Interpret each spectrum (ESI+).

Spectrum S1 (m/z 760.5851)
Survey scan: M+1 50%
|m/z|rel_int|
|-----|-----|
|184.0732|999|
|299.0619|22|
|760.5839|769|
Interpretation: [M+H]+ of PC 34:1, C42H82NO8P (rule-based lipid annotation). Only the total of carbons and double bonds is known. Elutes at 8.8 min. CE 21.
Peak assignments: 184.0732: C5H15NO4P+; 760.5839: C42H83NO8P+ (precursor)

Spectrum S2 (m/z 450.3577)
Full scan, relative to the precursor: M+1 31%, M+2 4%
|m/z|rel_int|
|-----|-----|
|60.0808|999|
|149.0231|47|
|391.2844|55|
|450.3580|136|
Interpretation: Ion formula C27H48NO4+; adduct and structure open. Elutes at 8.7 min. CE 21.
Peak assignments: 60.0808: C3H10N+; 149.0231: C8H5O3+; 391.2844: C24H39O4+ (loss of C3H9N); 450.3580: C27H48NO4+ (precursor)

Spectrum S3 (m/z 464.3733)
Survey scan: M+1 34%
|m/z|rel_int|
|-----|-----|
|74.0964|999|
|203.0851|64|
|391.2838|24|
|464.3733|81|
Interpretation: Ion formula probably C28H50NO4+. Elutes at 8.7 min. CE 21.
Peak assignments: 74.0964: C4H12N+; 464.3733: C28H50NO4+ (precursor)

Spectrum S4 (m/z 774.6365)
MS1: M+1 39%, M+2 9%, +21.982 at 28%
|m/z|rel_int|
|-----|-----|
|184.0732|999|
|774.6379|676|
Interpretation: Likely formula C44H88NO7P ([M+H]+, ion C44H89NO7P+). Class: Glycerophospholipids. Elutes at 8.7 min. CE 21.
Peak assignments: 184.0732: C5H15NO4P+; 774.6379: C44H89NO7P+ (precursor)

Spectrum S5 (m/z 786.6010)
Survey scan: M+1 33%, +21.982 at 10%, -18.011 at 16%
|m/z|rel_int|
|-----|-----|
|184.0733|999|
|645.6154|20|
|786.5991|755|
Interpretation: phosphatidylcholine; PC 36:2; C44H84NO8P; [M+H]+. Elutes at 8.7 min. CE 21.
Peak assignments: 184.0733: C5H15NO4P+; 786.5991: C44H85NO8P+ (precursor)

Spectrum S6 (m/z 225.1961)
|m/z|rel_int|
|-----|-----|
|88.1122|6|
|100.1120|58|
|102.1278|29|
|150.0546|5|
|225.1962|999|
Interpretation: [M+H]+ of C13H24N2O: Dicyclohexylurea, O=C(NC1CCCCC1)NC1CCCCC1. Class: Organic carbonic acids and derivatives. Elutes at 8.8 min. CE 21.
Chance of each structure for C13H24N2O [M+H]+: Dicyclohexylurea, O=C(NC1CCCCC1)NC1CCCCC1, p=0.92; none of these, p=0.08
Peak assignments: 88.1122: C5H14N+ (loss of C8H11NO); 100.1120: C6H14N+ (piece *NC1CCCCC1); 102.1278: C6H16N+ (loss of C7H9NO); 225.1962: C13H25N2O+ (precursor)

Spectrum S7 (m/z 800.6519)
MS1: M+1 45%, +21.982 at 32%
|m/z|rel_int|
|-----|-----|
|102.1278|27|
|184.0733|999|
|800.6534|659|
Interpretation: Level 3: PC O-38:2 | C46H90NO7P | [M+H]+. Elutes at 8.7 min. CE 21.
Peak assignments: 184.0733: C5H15NO4P+; 800.6534: C46H91NO7P+ (precursor)

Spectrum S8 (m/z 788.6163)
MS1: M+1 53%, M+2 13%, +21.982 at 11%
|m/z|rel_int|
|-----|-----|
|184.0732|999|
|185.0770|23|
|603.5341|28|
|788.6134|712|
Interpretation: [M+H]+ of PC 36:1, C44H86NO8P. Elutes at 8.7 min. CE 21.
Peak assignments: 184.0732: C5H15NO4P+; 788.6134: C44H87NO8P+ (precursor)

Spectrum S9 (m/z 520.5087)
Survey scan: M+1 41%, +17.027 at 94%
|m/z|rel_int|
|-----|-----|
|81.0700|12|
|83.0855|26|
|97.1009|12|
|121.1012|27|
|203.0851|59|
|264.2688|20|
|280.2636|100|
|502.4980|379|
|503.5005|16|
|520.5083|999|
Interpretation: Ion formula C34H66NO2+; adduct and structure open. Elutes at 8.7 min. CE 21.
Peak assignments: 83.0855: C6H11+; 121.1012: C9H13+; 264.2688: C18H34N+; 280.2636: C18H34NO+; 502.4980: C34H64NO+ (loss of H2O); 520.5083: C34H66NO2+ (precursor)

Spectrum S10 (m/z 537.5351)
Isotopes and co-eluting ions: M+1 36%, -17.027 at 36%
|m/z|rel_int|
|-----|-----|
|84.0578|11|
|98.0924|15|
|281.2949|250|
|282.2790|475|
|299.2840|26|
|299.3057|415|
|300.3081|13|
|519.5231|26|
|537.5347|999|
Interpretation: Likely formula C34H68N2O2 ([M+H]+, ion C34H69N2O2+). Class: Fatty Acyls. Elutes at 8.8 min. CE 21.
Chance of each structure for C34H68N2O2 [M+H]+: N-[2-(hexadecanoylamino)ethyl]hexadecanamide, CCCCCCCCCCCCCCCC(=O)NCCNC(=O)CCCCCCCCCCCCCCC, p=0.58; none of these, p=0.42
Peak assignments: 281.2949: C18H37N2+; 282.2790: C18H36NO+; 299.3057: C18H39N2O+; 537.5347: C34H69N2O2+ (precursor)

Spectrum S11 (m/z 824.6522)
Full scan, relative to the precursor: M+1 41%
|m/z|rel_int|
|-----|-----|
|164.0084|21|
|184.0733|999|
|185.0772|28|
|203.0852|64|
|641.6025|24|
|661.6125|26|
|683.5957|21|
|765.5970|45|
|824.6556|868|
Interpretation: ether phosphatidylcholine; PC O-40:4; C48H90NO7P; [M+H]+. Elutes at 8.7 min. CE 21.
Peak assignments: 184.0733: C5H15NO4P+; 203.0852: C16H11+; 824.6556: C48H91NO7P+ (precursor)

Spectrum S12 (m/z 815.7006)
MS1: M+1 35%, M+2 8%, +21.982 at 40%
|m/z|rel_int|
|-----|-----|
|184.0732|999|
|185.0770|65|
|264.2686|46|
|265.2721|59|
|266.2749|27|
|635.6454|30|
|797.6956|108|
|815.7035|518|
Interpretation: Fragments are those of a sphingomyelin. Mass fits SM 42:1;O2, C47H95N2O6P, as [M+H]+. Sum composition; the individual chains are not resolved. Elutes at 8.6 min. CE 21.
Peak assignments: 184.0732: C5H15NO4P+; 264.2686: C18H34N+; 815.7035: C47H96N2O6P+ (precursor)

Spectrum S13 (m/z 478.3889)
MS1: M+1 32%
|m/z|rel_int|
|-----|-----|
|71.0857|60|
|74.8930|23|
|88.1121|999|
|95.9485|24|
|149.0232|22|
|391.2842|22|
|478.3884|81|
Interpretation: Ion formula probably C29H52NO4+. Elutes at 8.8 min. CE 21.
Peak assignments: 71.0857: C5H11+; 88.1121: C5H14N+; 478.3884: C29H52NO4+ (precursor)

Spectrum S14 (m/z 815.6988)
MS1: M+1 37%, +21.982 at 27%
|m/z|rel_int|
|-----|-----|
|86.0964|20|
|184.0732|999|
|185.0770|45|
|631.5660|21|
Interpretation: SM 42:1;O2, C47H95N2O6P, [M+H]+; sphingomyelin by its class-specific fragments. Elutes at 8.6 min. CE 21.
Peak assignments: 184.0732: C5H15NO4P+

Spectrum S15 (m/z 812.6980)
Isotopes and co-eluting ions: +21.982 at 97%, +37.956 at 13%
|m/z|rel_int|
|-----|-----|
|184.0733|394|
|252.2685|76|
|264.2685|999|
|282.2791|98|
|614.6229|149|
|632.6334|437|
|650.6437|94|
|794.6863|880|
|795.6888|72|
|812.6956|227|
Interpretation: Level 3: HexCer 18:1;O2/24:0 | C48H93NO8 | [M+H]+. Double-bond positions are not determined. Elutes at 8.6 min. CE 21.
Peak assignments: 252.2685: C17H34N+; 264.2685: C18H34N+; 282.2791: C18H36NO+; 614.6229: C42H80NO+ (loss of C6H14O7); 632.6334: C42H82NO2+ (loss of C6H12O6); 650.6437: C42H84NO3+ (loss of C6H10O5); 794.6863: C48H92NO7+ (loss of H2O); 812.6956: C48H94NO8+ (precursor)

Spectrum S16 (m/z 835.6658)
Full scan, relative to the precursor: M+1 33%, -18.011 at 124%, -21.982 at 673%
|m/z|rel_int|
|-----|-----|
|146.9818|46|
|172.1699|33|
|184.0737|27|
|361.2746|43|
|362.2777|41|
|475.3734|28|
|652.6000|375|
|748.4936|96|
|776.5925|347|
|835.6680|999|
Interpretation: Likely formula C47H93N2O6P ([M+Na]+, ion C47H93N2NaO6P+). Class: Sphingolipids. Elutes at 8.8 min. CE 21.
Peak assignments: 146.9818: C2H5NaO4P+; 172.1699: C10H22NO+; 652.6000: C42H79NNaO2+ (loss of C5H14NO4P); 776.5925: C44H84NNaO6P+ (loss of C3H9N); 835.6680: C47H93N2NaO6P+ (precursor)

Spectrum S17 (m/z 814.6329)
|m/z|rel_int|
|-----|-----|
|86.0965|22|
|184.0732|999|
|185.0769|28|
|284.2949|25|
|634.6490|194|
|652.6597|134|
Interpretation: Likely formula C46H88NO8P ([M+H]+, ion C46H89NO8P+). Elutes at 8.8 min. CE 21.
Peak assignments: 184.0732: C5H15NO4P+; 634.6490: C42H84NO2+ (loss of C4H5O6P); 652.6597: C42H86NO3+ (loss of C4H3O5P)

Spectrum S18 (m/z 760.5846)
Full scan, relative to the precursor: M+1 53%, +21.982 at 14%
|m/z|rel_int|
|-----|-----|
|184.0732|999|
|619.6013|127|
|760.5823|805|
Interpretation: phosphatidylcholine; PC 34:1; C42H82NO8P; [M+H]+. Elutes at 8.7 min. CE 21.
Peak assignments: 184.0732: C5H15NO4P+; 619.6013: C41H79O3+ (loss of CH4NO5P); 760.5823: C42H83NO8P+ (precursor)

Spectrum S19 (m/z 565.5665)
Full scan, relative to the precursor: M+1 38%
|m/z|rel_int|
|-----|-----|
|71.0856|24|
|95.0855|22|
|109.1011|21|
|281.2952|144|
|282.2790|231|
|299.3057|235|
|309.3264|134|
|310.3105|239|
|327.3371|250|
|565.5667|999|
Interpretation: Ion formula C36H73N2O2+; adduct and structure open. Elutes at 8.7 min. CE 21.
Peak assignments: 71.0856: C5H11+; 95.0855: C7H11+; 109.1011: C8H13+; 281.2952: C18H37N2+; 282.2790: C18H36NO+; 299.3057: C18H39N2O+; 309.3264: C20H41N2+; 310.3105: C20H40NO+; 327.3371: C20H43N2O+; 565.5667: C36H73N2O2+ (precursor)

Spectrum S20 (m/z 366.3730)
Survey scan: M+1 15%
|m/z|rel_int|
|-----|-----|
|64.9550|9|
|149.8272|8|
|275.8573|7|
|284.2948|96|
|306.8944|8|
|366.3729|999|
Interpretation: Ion formula C24H48NO+; adduct and structure open. Elutes at 8.6 min. CE 21.
Chance of each structure for C24H47NO [M+H]+: N-cyclohexyloctadecanamide, CCCCCCCCCCCCCCCCCC(=O)NC1CCCCC1, p=0.12; none of these, p=0.88
Peak assignments: 284.2948: C18H38NO+ (loss of C6H10); 366.3729: C24H48NO+ (precursor)

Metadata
Organism or sample type: Homo sapiens; human cytomegalovirus
MS platform: Thermo Orbitrap Exploris 240
Time: 72 hours post infection
Strain: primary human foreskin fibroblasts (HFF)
Material: cultured primary fibroblast cells
Treatment: HCMV infection with vehicle (water)
Method: positive mode, reversed phase C18
Run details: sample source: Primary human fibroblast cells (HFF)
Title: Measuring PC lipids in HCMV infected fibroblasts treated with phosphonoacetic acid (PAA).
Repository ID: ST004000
